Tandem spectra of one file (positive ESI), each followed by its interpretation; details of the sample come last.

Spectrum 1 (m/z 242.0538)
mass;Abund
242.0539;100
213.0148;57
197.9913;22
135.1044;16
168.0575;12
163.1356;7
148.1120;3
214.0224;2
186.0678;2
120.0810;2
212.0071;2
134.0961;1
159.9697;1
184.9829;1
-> Assigned ions: 214.0224 C9H13BrN+, 197.9913 C8H9BrN+, 148.1120 C10H14N+. The ion is C11H17BrN+. Class: Benzene and substituted derivatives. Confidence 0.98. tR 319 s.

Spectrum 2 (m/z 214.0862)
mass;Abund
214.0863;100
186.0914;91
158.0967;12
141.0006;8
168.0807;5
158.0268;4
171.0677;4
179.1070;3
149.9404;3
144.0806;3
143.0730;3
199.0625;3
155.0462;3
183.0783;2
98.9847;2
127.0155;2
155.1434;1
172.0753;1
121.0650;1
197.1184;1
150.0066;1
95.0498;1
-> Fragments: 186.0914 C12H12NO+, 158.0967 C11H12N+. The ion is C13H12NO2+. Confidence 1.00. tR 320 s.

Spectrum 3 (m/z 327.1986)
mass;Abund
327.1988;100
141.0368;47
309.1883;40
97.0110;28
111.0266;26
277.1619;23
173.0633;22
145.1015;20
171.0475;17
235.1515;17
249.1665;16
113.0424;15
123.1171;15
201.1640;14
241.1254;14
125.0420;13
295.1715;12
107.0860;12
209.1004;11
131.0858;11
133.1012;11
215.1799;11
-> The ion is C18H31O3S+. Confidence 0.95. tR 320 s.

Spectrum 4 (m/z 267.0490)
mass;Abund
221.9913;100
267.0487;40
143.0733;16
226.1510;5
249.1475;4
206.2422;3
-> Likely formula C12H15BrN2 ([M+H]+, ion C12H16BrN2+). Class: Indoles and derivatives. Confidence 0.98. tR 319 s.
Ranked candidates for C12H15BrN2 [M+H]+: 0.48 5-Bromo-DMT, CN(C)CCc1c[nH]c2ccc(Br)cc12; 0.06 2-(6-bromo-1H-indol-3-yl)-N,N-dimethylethanamine, CN(C)CCc1c[nH]c2cc(Br)ccc12; 0.46 other

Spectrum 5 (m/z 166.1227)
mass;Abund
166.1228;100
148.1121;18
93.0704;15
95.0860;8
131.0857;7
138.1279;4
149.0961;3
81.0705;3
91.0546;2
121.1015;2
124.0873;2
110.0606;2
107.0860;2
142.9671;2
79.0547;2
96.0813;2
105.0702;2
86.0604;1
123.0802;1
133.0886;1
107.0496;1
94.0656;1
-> Assigned ions: 149.0961 C10H13O+, 148.1121 C10H14N+, 138.1279 C9H16N+, 131.0857 C10H11+, 95.0860 C7H11+, 93.0704 C7H9+. The ion is C10H16NO+. Confidence 1.00. tR 313 s.

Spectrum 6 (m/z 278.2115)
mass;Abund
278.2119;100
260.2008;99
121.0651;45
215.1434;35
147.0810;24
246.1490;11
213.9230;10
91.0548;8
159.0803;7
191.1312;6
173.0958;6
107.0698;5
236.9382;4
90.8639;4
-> Fragments: 260.2008 C17H26NO+, 215.1434 C15H19O+, 147.0810 C10H11O+, 121.0651 C8H9O+. Tentative: Venlafaxine (C17H27NO2, [M+H]+), CN(C)CC(c1ccc(OC)cc1)C1(O)CCCCC1, or a close isomer. Compound class: Benzenoids > Phenol ethers. tR 325 s.

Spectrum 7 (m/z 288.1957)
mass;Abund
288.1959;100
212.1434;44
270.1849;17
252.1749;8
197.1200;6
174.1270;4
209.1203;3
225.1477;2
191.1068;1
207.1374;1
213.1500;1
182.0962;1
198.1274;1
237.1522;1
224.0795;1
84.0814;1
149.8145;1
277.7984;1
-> Assigned ions: 270.1849 C18H24NO+, 252.1749 C18H22N+, 212.1434 C15H18N+. The ion is C18H26NO2+. Confidence 1.00. tR 314 s.

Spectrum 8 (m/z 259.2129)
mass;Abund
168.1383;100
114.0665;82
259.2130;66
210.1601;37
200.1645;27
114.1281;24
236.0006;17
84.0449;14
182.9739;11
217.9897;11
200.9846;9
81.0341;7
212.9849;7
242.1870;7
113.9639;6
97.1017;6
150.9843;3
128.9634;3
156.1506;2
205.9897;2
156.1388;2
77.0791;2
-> Fragment formulas: 210.1601 C11H20N3O+, 168.1383 C10H18NO+, 114.0665 C4H8N3O+. Likely formula C12H26N4O2 ([M+H]+, ion C12H27N4O2+). Class: Carboxylic acids and derivatives. Confidence 0.84. tR 306 s.

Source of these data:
Source given for the study: environmental samples
Acquired on: Q Exactive
Preparation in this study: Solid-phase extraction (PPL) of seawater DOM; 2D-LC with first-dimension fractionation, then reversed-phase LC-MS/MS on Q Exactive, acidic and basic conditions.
Material: seawater dissolved organic matter
Method: acidic mobile phase
Setting: surface seawater, pier
Data set: 2D-DOM I
